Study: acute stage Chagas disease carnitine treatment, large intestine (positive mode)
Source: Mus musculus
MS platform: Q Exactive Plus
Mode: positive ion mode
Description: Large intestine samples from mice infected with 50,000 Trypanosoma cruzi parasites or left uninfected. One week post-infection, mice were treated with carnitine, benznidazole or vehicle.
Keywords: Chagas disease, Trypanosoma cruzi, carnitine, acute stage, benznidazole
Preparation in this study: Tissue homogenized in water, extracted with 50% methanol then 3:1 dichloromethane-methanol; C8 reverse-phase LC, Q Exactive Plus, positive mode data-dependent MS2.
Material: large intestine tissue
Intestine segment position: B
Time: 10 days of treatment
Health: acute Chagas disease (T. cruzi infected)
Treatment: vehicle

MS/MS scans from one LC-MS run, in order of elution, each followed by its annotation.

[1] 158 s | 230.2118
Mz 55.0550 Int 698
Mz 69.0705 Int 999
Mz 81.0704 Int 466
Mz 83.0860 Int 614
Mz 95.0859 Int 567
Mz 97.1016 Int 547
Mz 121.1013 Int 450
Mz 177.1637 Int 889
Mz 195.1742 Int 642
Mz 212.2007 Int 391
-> Ion formula C13H28NO2+; adduct and structure open. Likely class: Fatty Acyls. Estimated probability 0.99.
Peak formulas, by exact mass: 212.2007 C13H26NO+ loss of H2O; 195.1742 C13H23O+ loss of H2O + NH3; 177.1637 C13H21+ loss of 2 H2O + NH3; 121.1013 C9H13+ loss of C4H15NO2; 97.1016 C7H13+ loss of C6H15NO2; 95.0859 C7H11+ loss of C6H17NO2; 83.0860 C6H11+ loss of C7H17NO2; 81.0704 C6H9+ loss of C7H19NO2; 69.0705 C5H9+ loss of C8H19NO2; 55.0550 C4H7+ loss of C9H21NO2

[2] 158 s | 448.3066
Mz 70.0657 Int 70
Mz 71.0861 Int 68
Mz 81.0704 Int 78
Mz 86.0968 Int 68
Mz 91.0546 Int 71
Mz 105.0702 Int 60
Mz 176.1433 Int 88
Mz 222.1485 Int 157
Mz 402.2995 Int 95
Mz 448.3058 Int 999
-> Ion formula C26H42NO5+; adduct and structure open. This ion alone may not settle the call. Estimated probability 0.94.
Peak formulas, by exact mass: 448.3058 C26H42NO5+ precursor; 402.2995 C25H40NO3+ loss of CH2O2; 222.1485 C13H20NO2+; 176.1433 C12H18N+; 105.0702 C8H9+; 91.0546 C7H7+; 86.0968 C5H12N+; 81.0704 C6H9+; 71.0861 C5H11+; 70.0657 C4H8N+

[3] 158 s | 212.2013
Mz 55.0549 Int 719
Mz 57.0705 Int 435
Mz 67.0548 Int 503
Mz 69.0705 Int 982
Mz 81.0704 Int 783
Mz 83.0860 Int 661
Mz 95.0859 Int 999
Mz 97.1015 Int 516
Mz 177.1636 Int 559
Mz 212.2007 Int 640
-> Ion formula C13H26NO+; adduct and structure open. Estimated probability 1.00. Co-elutes with 1, which gives this ion as a fragment: possibly formed in the source.
Peak formulas, by exact mass: 212.2007 C13H26NO+ precursor; 177.1636 C13H21+ loss of H2O + NH3; 97.1015 C7H13+ loss of C6H13NO; 95.0859 C7H11+ loss of C6H15NO; 83.0860 C6H11+ loss of C7H15NO; 81.0704 C6H9+ loss of C7H17NO; 69.0705 C5H9+ loss of C8H17NO; 67.0548 C5H7+ loss of C8H19NO; 57.0705 C4H9+ loss of C9H17NO; 55.0549 C4H7+ loss of C9H19NO

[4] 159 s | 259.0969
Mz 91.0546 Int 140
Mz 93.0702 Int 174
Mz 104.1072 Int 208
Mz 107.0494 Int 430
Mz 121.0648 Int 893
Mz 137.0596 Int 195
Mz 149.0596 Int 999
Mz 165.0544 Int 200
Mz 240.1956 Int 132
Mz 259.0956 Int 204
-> O-Desmethylangolensin, CC(C(=O)c1ccc(O)cc1O)c1ccc(O)cc1; C15H14O4, [M+H]+. No standard was run. Likely class: Stilbenes. Estimated probability 0.94.
Peak formulas, by exact mass: 259.0956 C15H15O4+ precursor; 165.0544 C9H9O3+ (piece *C(C)C(=O)c1ccc(O)cc1O); 149.0596 C9H9O2+ (piece *C(=O)C(C)c1ccc(O)cc1); 137.0596 C8H9O2+ loss of C7H6O2; 121.0648 C8H9O+ (piece *C(C)c1ccc(O)cc1); 107.0494 C7H7O+ loss of C8H8O3; 93.0702 C7H9+ loss of C8H6O4; 91.0546 C7H7+ benzyl/tropylium
Possible structures for C15H14O4 [M+H]+ (probability): 94% O-Desmethylangolensin, CC(C(=O)c1ccc(O)cc1O)c1ccc(O)cc1; 6% none of these

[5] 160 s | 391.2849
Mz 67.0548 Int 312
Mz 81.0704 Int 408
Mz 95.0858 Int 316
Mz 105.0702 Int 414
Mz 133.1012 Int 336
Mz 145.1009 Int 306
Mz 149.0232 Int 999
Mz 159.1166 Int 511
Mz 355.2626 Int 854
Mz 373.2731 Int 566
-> Precursor ion composition C24H39O4+; no structure assigned.
Peak formulas, by exact mass: 373.2731 C24H37O3+ loss of H2O; 355.2626 C24H35O2+ loss of 2 H2O; 159.1166 C12H15+; 149.0232 C8H5O3+; 145.1009 C11H13+; 133.1012 C10H13+; 105.0702 C8H9+; 95.0858 C7H11+; 81.0704 C6H9+; 67.0548 C5H7+

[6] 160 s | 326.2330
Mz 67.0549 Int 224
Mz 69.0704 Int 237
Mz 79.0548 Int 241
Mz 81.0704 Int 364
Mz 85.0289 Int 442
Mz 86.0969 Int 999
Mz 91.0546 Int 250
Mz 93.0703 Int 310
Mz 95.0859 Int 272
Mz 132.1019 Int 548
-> Ion formula C18H32NO4+; adduct and structure open. Likely class: Carboxylic acids and derivatives. Estimated probability 1.00.
Peak formulas, by exact mass: 132.1019 C6H14NO2+ loss of C12H18O2; 95.0859 C7H11+; 93.0703 C7H9+; 91.0546 C7H7+; 86.0969 C5H12N+; 85.0289 C4H5O2+; 81.0704 C6H9+; 79.0548 C6H7+; 69.0704 C5H9+; 67.0549 C5H7+
Possible structures for C18H31NO4 [M+H]+ (probability): 21% N-<9,10-dihydrojasmonoyl>-(S)-isoleucine, CCCCCC1C(=O)CCC1CC(=O)NC(C(=O)O)C(C)CC; 79% none of these

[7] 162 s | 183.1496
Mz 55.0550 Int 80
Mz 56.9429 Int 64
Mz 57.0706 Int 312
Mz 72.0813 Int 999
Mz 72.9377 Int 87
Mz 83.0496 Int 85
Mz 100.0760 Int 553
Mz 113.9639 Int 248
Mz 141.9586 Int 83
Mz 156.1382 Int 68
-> Ion formula C10H19N2O+; adduct and structure open. Estimated probability 1.00.
Peak formulas, by exact mass: 156.1382 C9H18NO+ loss of HCN; 100.0760 C5H10NO+ loss of C5H9N; 83.0496 C5H7O+ loss of C5H12N2; 72.0813 C4H10N+ loss of C6H9NO; 57.0706 C4H9+ loss of C6H10N2O; 55.0550 C4H7+ loss of C6H12N2O

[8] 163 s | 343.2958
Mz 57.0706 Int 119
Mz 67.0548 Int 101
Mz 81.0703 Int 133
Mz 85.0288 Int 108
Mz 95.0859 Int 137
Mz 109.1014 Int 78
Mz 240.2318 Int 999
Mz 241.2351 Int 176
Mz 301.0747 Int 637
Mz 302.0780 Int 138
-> Ion formula C19H39N2O3+; adduct and structure open. Likely class: Carboxylic acids and derivatives. Estimated probability 1.00.
Peak formulas, by exact mass: 240.2318 C15H30NO+ loss of C4H9NO2; 109.1014 C8H13+; 95.0859 C7H11+; 85.0288 C4H5O2+; 81.0703 C6H9+; 67.0548 C5H7+; 57.0706 C4H9+

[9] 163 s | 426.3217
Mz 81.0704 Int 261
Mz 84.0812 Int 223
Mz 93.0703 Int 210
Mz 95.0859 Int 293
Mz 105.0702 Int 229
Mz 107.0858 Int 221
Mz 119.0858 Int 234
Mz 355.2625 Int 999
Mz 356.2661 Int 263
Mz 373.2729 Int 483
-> Ion formula C24H44NO5+; adduct and structure open. Likely class: Steroids and steroid derivatives. Estimated probability 1.00.
Peak formulas, by exact mass: 373.2729 C24H37O3+ loss of 2 H2O + NH3; 355.2625 C24H35O2+ loss of H9NO3; 119.0858 C9H11+; 107.0858 C8H11+; 105.0702 C8H9+; 95.0859 C7H11+; 93.0703 C7H9+; 81.0704 C6H9+

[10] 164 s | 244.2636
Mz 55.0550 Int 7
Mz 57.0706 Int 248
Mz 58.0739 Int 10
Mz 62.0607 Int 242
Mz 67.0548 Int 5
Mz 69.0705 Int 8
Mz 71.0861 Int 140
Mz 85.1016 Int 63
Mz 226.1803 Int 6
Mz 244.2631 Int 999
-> Ion formula C15H34NO+; adduct and structure open. Estimated probability 1.00.
Peak formulas, by exact mass: 244.2631 C15H34NO+ precursor; 85.1016 C6H13+ loss of C9H21NO; 71.0861 C5H11+ loss of C10H23NO; 62.0607 C2H8NO+ loss of C13H26; 57.0706 C4H9+ loss of C11H25NO

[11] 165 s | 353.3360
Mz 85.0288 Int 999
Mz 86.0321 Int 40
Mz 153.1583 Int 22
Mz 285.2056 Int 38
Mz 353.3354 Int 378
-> Not annotated.

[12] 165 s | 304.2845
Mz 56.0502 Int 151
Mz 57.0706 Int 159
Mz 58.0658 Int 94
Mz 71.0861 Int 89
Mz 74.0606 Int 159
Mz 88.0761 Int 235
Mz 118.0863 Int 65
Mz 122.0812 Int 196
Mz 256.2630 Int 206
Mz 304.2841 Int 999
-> Ion formula C17H38NO3+; adduct and structure open. Likely class: Organonitrogen compounds. Estimated probability 0.98.
Peak formulas, by exact mass: 304.2841 C17H38NO3+ precursor; 256.2630 C16H34NO+ loss of CH4O2; 122.0812 C4H12NO3+ loss of C13H26; 118.0863 C5H12NO2+ loss of C12H26O; 88.0761 C4H10NO+; 74.0606 C3H8NO+; 71.0861 C5H11+; 58.0658 C3H8N+; 57.0706 C4H9+; 56.0502 C3H6N+

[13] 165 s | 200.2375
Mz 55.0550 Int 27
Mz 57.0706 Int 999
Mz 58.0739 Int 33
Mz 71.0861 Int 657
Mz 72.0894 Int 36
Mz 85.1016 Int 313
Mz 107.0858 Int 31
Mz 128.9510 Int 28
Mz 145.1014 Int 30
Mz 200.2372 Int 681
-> Ion formula C13H30N+; adduct and structure open. Likely class: Organonitrogen compounds. Estimated probability 1.00.
Peak formulas, by exact mass: 200.2372 C13H30N+ precursor; 85.1016 C6H13+ loss of C7H17N; 71.0861 C5H11+ loss of C8H19N; 57.0706 C4H9+ loss of C9H21N

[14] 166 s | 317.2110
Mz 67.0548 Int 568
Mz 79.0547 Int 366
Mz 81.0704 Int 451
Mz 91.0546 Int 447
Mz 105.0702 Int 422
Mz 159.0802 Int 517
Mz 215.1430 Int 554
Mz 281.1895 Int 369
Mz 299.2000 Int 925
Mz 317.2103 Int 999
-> Ion formula C20H29O3+; adduct and structure open. Estimated probability 1.00.
Peak formulas, by exact mass: 317.2103 C20H29O3+ precursor; 299.2000 C20H27O2+ loss of H2O; 281.1895 C20H25O+ loss of 2 H2O; 215.1430 C15H19O+ loss of C5H10O2; 159.0802 C11H11O+ loss of C9H18O2; 105.0702 C8H9+; 91.0546 C7H7+; 81.0704 C6H9+; 79.0547 C6H7+; 67.0548 C5H7+
Possible structures (probability): 11% prostaglandin J2, CCCCCC(O)C=CC1=C(C=CCCCCC(=O)O)CCC1=O as [M+H-H2O]+; 9% CCCCC=CC=CC1=C(C=CCCCCC(=O)O)CCC1=O as [M+H]+; 80% none of these

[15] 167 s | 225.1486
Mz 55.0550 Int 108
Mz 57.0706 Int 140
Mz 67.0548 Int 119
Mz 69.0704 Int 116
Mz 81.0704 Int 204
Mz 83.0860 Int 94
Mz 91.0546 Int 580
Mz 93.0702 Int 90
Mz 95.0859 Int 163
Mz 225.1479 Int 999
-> Ion formula C13H21O3+; adduct and structure open. Estimated probability 1.00.
Peak formulas, by exact mass: 225.1479 C13H21O3+ precursor; 95.0859 C7H11+ loss of C6H10O3; 93.0702 C7H9+ loss of C6H12O3; 91.0546 C7H7+ loss of C6H14O3; 83.0860 C6H11+ loss of C7H10O3; 81.0704 C6H9+ loss of C7H12O3; 69.0704 C5H9+ loss of C8H12O3; 67.0548 C5H7+ loss of C8H14O3; 57.0706 C4H9+ loss of C9H12O3; 55.0550 C4H7+ loss of C9H14O3
Possible structures for C13H20O3 [M+H]+ (probability): 12% Methyl jasmonate, CCC=CCC1C(=O)CCC1CC(=O)OC; 88% none of these

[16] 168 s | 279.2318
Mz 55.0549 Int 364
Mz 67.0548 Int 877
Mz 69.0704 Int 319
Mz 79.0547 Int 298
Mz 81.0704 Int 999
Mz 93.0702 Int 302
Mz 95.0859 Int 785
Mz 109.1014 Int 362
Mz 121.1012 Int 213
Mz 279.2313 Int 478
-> Ion formula C18H31O2+; adduct and structure open. Likely class: Fatty Acyls. Estimated probability 1.00.
Peak formulas, by exact mass: 279.2313 C18H31O2+ precursor; 121.1012 C9H13+ loss of C9H18O2; 109.1014 C8H13+ loss of C10H18O2; 95.0859 C7H11+ loss of C11H20O2; 93.0702 C7H9+ loss of C11H22O2; 81.0704 C6H9+ loss of C12H22O2; 79.0547 C6H7+; 69.0704 C5H9+; 67.0548 C5H7+; 55.0549 C4H7+

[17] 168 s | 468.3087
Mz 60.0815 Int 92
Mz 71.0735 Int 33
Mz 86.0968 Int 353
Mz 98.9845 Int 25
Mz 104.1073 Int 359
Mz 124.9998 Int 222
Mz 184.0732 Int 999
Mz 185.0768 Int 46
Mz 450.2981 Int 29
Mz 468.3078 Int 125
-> lysophosphatidylcholine; LPC 14:0; C22H46NO7P; [M+H]+.
Peak formulas, by exact mass: 468.3078 C22H47NO7P+ precursor; 184.0732 C5H15NO4P+; 124.9998 C2H6O4P+; 104.1073 C5H14NO+; 86.0968 C5H12N+; 60.0815 C3H10N+

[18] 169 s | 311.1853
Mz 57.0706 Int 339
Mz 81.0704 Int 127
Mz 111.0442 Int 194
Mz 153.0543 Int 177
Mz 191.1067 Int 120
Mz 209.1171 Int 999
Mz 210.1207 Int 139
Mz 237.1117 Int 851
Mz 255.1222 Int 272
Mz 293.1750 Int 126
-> Ion formula C17H27O5+; adduct and structure open. Estimated probability 0.99.
Peak formulas, by exact mass: 293.1750 C17H25O4+ loss of H2O; 255.1222 C13H19O5+ loss of C4H8; 237.1117 C13H17O4+ loss of C4H10O; 209.1171 C12H17O3+ loss of C5H10O2; 191.1067 C12H15O2+ loss of C5H12O3; 153.0543 C8H9O3+ loss of C9H18O2; 111.0442 C6H7O2+; 81.0704 C6H9+; 57.0706 C4H9+

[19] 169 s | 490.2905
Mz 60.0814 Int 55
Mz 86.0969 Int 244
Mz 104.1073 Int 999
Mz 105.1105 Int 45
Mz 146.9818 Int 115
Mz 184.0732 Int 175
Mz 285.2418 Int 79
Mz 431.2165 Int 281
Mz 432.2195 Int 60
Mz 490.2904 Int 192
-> C22H46NO7P, seen as [M+Na]+: LPC 14:0. Compound class: lysophosphatidylcholine.
Peak formulas, by exact mass: 490.2904 C22H46NNaO7P+ precursor; 431.2165 C19H37NaO7P+ loss of C3H9N; 285.2418 C17H33O3+; 146.9818 C2H5NaO4P+; 104.1073 C5H14NO+; 86.0969 C5H12N+; 60.0814 C3H10N+

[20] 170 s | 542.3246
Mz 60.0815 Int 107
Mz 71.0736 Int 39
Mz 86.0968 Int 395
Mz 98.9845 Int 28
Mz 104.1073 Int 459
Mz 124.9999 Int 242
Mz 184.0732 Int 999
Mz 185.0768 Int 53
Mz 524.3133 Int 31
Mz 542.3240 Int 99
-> Ion formula C26H50NNaO7P+; adduct and structure open. This ion alone may not settle the call. Estimated probability 0.94.
Peak formulas, by exact mass: 542.3240 C26H50NNaO7P+ precursor; 104.1073 C5H14NO+; 86.0968 C5H12N+; 60.0815 C3H10N+

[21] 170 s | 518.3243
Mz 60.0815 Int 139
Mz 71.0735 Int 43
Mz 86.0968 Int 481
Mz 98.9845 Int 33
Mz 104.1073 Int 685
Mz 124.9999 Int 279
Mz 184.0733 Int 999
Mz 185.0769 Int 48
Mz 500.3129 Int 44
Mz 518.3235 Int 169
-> Ion formula C24H50NNaO7P+; adduct and structure open. Likely class: Glycerophospholipids. This ion alone may not settle the call. Estimated probability 0.90.
Peak formulas, by exact mass: 518.3235 C24H50NNaO7P+ precursor; 500.3129 C24H48NNaO6P+ loss of H2O; 104.1073 C5H14NO+; 86.0968 C5H12N+; 60.0815 C3H10N+

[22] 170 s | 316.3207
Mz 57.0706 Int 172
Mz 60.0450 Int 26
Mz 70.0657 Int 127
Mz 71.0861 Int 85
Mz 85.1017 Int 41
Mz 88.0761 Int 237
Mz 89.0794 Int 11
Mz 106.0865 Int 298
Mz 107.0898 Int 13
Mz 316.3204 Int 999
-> Ion formula C19H42NO2+; adduct and structure open. Estimated probability 1.00.
Peak formulas, by exact mass: 316.3204 C19H42NO2+ precursor; 85.1017 C6H13+; 71.0861 C5H11+; 57.0706 C4H9+

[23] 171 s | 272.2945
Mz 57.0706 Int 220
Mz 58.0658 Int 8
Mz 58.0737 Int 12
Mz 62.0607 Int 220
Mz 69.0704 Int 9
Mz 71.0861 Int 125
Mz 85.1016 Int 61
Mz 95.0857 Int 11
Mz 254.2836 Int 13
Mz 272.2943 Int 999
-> Likely formula C17H37NO ([M+H]+, ion C17H38NO+). Estimated probability 0.99.
Peak formulas, by exact mass: 272.2943 C17H38NO+ precursor; 254.2836 C17H36N+ loss of H2O; 95.0857 C7H11+ loss of C10H27NO; 85.1016 C6H13+ loss of C11H25NO; 71.0861 C5H11+; 69.0704 C5H9+; 62.0607 C2H8NO+; 57.0706 C4H9+
Possible structures for C17H37NO [M+H]+ (probability): 12% CCCCCCCCCCCCCC(C)NCCO (in silico); 10% 2-pentadecoxyethanamine, CCCCCCCCCCCCCCCOCCN; 78% none of these

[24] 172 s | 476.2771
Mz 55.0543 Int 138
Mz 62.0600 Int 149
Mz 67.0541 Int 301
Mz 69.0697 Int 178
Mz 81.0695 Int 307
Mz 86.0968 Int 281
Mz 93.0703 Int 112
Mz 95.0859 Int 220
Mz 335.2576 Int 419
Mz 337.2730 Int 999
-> Level 3: LPE 18:3 | C23H42NO7P | [M+H]+.
Peak formulas, by exact mass: 337.2730 C21H37O3+ loss of C2H6NO4P; 335.2576 C21H35O3+ loss of C2H8NO4P; 95.0859 C7H11+; 93.0703 C7H9+; 81.0695 C6H9+; 69.0697 C5H9+; 67.0541 C5H7+; 62.0600 C2H8NO+; 55.0543 C4H7+

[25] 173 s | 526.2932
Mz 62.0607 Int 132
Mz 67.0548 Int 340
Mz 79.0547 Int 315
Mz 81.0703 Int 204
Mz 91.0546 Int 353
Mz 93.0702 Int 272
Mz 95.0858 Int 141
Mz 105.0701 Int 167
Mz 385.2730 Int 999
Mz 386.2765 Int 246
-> Fragments are those of a lysophosphatidylethanolamine. Mass fits LPE 22:6, C27H44NO7P, as [M+H]+.
Peak formulas, by exact mass: 105.0701 C8H9+; 95.0858 C7H11+; 93.0702 C7H9+; 91.0546 C7H7+; 81.0703 C6H9+; 79.0547 C6H7+; 67.0548 C5H7+; 62.0607 C2H8NO+

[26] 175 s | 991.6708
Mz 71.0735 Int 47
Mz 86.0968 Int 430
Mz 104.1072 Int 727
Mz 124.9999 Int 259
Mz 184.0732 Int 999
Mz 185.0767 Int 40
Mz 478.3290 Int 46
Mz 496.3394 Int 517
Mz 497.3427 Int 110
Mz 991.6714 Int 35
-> Ion formula C48H101N2O14P2+; adduct and structure open. Likely class: Glycerophospholipids. Estimated probability 0.98.
Peak formulas, by exact mass: 991.6714 C48H101N2O14P2+ precursor; 478.3290 C24H49NO6P+; 184.0732 C5H15NO4P+; 124.9999 C2H6O4P+; 104.1072 C5H14NO+; 86.0968 C5H12N+

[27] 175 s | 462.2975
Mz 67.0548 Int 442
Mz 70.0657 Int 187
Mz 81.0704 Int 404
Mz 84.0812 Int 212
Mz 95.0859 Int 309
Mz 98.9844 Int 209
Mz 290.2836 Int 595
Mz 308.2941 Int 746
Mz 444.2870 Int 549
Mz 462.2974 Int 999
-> Ion formula C23H45NO6P+; adduct and structure open. Likely class: Glycerophospholipids. Estimated probability 0.96.
Peak formulas, by exact mass: 462.2974 C23H45NO6P+ precursor; 444.2870 C23H43NO5P+ loss of H2O; 308.2941 C20H38NO+ loss of C3H7O5P; 290.2836 C20H36N+ loss of C3H9O6P; 98.9844 H4O4P+; 95.0859 C7H11+; 84.0812 C5H10N+; 81.0704 C6H9+; 70.0657 C4H8N+; 67.0548 C5H7+

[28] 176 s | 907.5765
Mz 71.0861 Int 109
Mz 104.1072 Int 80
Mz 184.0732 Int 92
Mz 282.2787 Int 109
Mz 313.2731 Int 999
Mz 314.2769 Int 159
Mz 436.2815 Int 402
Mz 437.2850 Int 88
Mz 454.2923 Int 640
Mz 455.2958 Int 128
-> Ion formula C42H89N2O14P2+; adduct and structure open. Likely class: Glycerophospholipids. Estimated probability 0.99.
Peak formulas, by exact mass: 436.2815 C21H43NO6P+; 313.2731 C19H37O3+; 282.2787 C18H36NO+; 184.0732 C5H15NO4P+; 104.1072 C5H14NO+; 71.0861 C5H11+

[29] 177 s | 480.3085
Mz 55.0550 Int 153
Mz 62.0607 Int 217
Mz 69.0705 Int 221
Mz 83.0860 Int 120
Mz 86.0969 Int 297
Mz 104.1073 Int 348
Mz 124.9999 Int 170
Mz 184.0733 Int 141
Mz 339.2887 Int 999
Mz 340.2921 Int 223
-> Ion formula C23H47NO7P+; adduct and structure open. Likely class: Glycerophospholipids. Estimated probability 1.00.
Peak formulas, by exact mass: 339.2887 C21H39O3+ loss of C2H8NO4P; 184.0733 C5H15NO4P+; 124.9999 C2H6O4P+; 104.1073 C5H14NO+; 86.0969 C5H12N+; 83.0860 C6H11+; 69.0705 C5H9+; 62.0607 C2H8NO+; 55.0550 C4H7+

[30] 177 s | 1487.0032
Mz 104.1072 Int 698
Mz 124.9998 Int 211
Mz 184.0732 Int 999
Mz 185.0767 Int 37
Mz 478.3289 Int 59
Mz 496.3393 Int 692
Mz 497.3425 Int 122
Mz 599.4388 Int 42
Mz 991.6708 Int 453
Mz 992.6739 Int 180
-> Unknown.

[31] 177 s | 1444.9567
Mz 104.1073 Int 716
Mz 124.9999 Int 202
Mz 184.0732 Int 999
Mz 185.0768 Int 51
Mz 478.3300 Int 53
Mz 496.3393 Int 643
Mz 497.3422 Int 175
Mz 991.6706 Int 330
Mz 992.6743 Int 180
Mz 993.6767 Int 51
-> Not annotated.

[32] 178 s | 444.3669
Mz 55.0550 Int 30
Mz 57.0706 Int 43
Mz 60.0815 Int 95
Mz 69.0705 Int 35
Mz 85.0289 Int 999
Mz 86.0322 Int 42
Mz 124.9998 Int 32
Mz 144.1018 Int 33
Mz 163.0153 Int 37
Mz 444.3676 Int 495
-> Fragments are those of a acylcarnitine. Mass fits CAR 18:0;O, C25H49NO5, as [M+H]+.
Peak formulas, by exact mass: 444.3676 C25H50NO5+ precursor; 85.0289 C4H5O2+; 60.0815 C3H10N+; 57.0706 C4H9+

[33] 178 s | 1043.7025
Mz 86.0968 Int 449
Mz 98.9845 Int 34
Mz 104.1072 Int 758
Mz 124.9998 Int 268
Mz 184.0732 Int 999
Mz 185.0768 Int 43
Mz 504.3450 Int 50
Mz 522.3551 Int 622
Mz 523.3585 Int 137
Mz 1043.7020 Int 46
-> Ion formula C52H105N2O14P2+; adduct and structure open. Likely class: Glycerophospholipids. Estimated probability 0.99.
Peak formulas, by exact mass: 1043.7020 C52H105N2O14P2+ precursor; 504.3450 C26H51NO6P+; 184.0732 C5H15NO4P+; 124.9998 C2H6O4P+; 104.1072 C5H14NO+; 86.0968 C5H12N+

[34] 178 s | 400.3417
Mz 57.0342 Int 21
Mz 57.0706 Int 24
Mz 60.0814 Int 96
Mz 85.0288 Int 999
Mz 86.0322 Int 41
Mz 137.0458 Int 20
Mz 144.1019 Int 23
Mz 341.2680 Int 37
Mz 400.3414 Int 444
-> Ion formula C23H46NO4+; adduct and structure open. Likely class: Fatty Acyls. Estimated probability 1.00.
Peak formulas, by exact mass: 400.3414 C23H46NO4+ precursor; 85.0288 C4H5O2+; 60.0814 C3H10N+

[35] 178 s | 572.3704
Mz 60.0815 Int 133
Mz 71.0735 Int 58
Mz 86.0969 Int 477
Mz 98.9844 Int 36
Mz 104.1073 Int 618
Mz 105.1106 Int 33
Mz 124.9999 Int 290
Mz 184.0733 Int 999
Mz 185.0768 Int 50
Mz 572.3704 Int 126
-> Ion formula C28H56NNaO7P+; adduct and structure open. Likely class: Glycerophospholipids. This ion alone may not settle the call. Estimated probability 0.97.
Peak formulas, by exact mass: 572.3704 C28H56NNaO7P+ precursor; 104.1073 C5H14NO+; 86.0969 C5H12N+; 60.0815 C3H10N+

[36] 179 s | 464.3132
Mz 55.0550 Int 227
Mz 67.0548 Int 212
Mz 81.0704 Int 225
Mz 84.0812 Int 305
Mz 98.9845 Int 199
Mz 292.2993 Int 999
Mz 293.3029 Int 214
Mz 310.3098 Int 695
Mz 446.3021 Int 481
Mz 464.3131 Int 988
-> Ion formula C23H47NO6P+; adduct and structure open. Likely class: Glycerophospholipids. Estimated probability 1.00.
Peak formulas, by exact mass: 464.3131 C23H47NO6P+ precursor; 446.3021 C23H45NO5P+ loss of H2O; 310.3098 C20H40NO+ loss of C3H7O5P; 292.2993 C20H38N+ loss of C3H9O6P; 98.9845 H4O4P+; 84.0812 C5H10N+; 81.0704 C6H9+; 67.0548 C5H7+; 55.0550 C4H7+

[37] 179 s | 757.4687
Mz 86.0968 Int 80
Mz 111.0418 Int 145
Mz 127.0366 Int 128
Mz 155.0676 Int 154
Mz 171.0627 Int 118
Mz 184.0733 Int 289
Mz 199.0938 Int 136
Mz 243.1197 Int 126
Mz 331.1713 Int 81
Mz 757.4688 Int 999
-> No confident match or formula.

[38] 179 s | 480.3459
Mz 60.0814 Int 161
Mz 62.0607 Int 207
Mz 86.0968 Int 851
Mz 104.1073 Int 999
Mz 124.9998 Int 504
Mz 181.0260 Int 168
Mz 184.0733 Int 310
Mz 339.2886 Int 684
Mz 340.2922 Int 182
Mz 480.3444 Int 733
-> [M+H]+ of C24H50NO6P. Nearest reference: LPC O-16:1; the fit is partial. Compound class: ether lysophosphatidylcholine.
Peak formulas, by exact mass: 480.3444 C24H51NO6P+ precursor; 339.2886 C21H39O3+ loss of C3H12NO3P; 184.0733 C5H15NO4P+; 181.0260 C5H10O5P+; 124.9998 C2H6O4P+; 104.1073 C5H14NO+; 86.0968 C5H12N+; 60.0814 C3H10N+
